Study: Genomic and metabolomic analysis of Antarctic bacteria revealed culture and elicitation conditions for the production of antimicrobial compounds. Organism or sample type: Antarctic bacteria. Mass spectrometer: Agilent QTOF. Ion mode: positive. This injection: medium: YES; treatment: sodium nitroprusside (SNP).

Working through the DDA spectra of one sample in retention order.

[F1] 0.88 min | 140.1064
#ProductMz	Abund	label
140.105	1000	precursor
96.079	707	C6H10N+ loss of C2H4O
97.063	347	C6H9O+ loss of C2H5N
122.095	315	C8H12N+ loss of H2O
98.057	230
82.066	192	C5H8N+ loss of C3H6O
98.096	185	C6H12N+ loss of C2H2O
70.063	183
100.073	118
112.074	97	C6H10NO+ loss of C2H4
Annotation?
Composition C8H14NO+; not identified further.

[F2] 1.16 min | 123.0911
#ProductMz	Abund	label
123.092	1000	precursor
55.054	233	C4H7+ loss of C3H4N2
82.063	169
54.034	72	C3H4N+ loss of C4H7N
97.076	54	C5H9N2+ loss of C2H2
107.058	45
56.057	33
67.039	31
70.065	31	C4H8N+ loss of C3H3N
81.066	31
What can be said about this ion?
Composition C7H11N2+; not identified further. Likely class: Diazines.

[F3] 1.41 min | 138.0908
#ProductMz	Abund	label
138.091	1000	precursor
69.033	662	C4H5O+ loss of C4H7N
96.078	457
82.066	341	C5H8N+ loss of C3H4O
94.064	202	C6H8N+ loss of C2H4O
52.999	201
95.071	198
54.047	174
55.053	166	C4H7+ loss of C4H5NO
68.047	163
What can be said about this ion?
Likely formula C8H11NO ([M+H]+, ion C8H12NO+).
Structure candidates for C8H11NO [M+H]+, most likely first: 2-Acetyl-1-ethylpyrrole, CCn1cccc1C(C)=O, p=20%; 2-cyclopropyl-4,5-dimethyl-1,3-oxazole, Cc1nc(C2CC2)oc1C, p=5%; 2,7,8,8a-tetrahydro-1H-indolizin-3-one, O=C1CCC2CCC=CN12, p=3%; something else, p=72%

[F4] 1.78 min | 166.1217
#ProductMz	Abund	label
95.074	1000
96.080	823	C6H10N+ loss of C4H6O
123.106	577
94.064	519	C6H8N+ loss of C4H8O
108.081	483	C7H10N+ loss of C3H6O
124.113	467	C8H14N+ loss of C2H2O
122.099	367
166.122	350	precursor
148.110	231	C10H14N+ loss of H2O
109.084	145
What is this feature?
Composition C10H16NO+; not identified further.

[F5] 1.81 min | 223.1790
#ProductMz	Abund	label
164.142	1000	C11H18N+ loss of C2H5NO
223.181	614	precursor
86.096	590	C5H12N+
96.081	529	C6H10N+
181.171	269
108.078	263
72.045	178	C3H6NO+
128.106	176	C7H14NO+ loss of C6H9N
55.055	105	C4H7+
110.101	100
What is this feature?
Likely formula C13H22N2O ([M+H]+, ion C13H23N2O+).

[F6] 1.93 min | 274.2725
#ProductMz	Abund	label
70.065	1000
57.070	870	C4H9+
88.075	516
102.092	239
71.069	123
55.052	106
58.074	92
106.084	80
86.058	74
62.061	65
Best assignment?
Composition C16H36NO2+; not identified further.

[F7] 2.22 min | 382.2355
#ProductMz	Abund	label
150.055	1000	C8H8NO2+
134.059	758	C8H8NO+
364.226	643	C24H30NO2+ loss of H2O
365.228	454
382.238	309	precursor
106.065	301	C7H8N+
146.092	220
174.088	199
93.069	193	C7H9+
151.058	170
Best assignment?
Composition C24H32NO3+; not identified further.

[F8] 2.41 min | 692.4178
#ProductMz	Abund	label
692.423	1000	precursor
579.336	508
480.270	205
580.338	145
481.268	55	C23H37N4O7+
581.341	53
674.410	46	C33H57N5NaO8+ loss of H2O
427.214	39
648.392	38
561.327	35
What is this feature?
Likely formula C33H59N5O9 ([M+Na]+, ion C33H59N5NaO9+).
Structure candidates for C33H59N5O9 [M+Na]+, most likely first: Stephensiolide I, CCCCCCCCCCCC(=O)NC1C(=O)NC(CO)C(=O)NC(CO)C(=O)NC(C(C)C)C(=O)NC(C(C)CC)C(=O)OC1C, p=41%; something else, p=59%

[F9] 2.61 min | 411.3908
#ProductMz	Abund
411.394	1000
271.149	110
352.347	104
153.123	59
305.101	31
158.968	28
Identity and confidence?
Unknown.

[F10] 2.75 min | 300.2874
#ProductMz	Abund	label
62.060	1000	C2H8NO+
57.071	860	C4H9+
71.084	145	C5H11+
81.071	143	C6H9+
55.056	133	C4H7+
67.056	116
69.069	59	C5H9+
69.032	58	C4H5O+
189.148	57
228.142	56
Best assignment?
Level 3: NAE 16:0 | C18H37NO2 | [M+H]+. The spectrum gives chain length, not branching or attachment site.

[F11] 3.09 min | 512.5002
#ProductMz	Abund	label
283.263	1000	C18H35O2+
256.262	796	C16H34NO+
88.076	376	C4H10NO+
284.265	234
57.070	182	C4H9+
71.087	163	C5H11+
70.062	140
102.092	129	C5H12NO+
257.271	113
311.293	109	C20H39O2+
Identity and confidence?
Composition C32H66NO3+; not identified further.
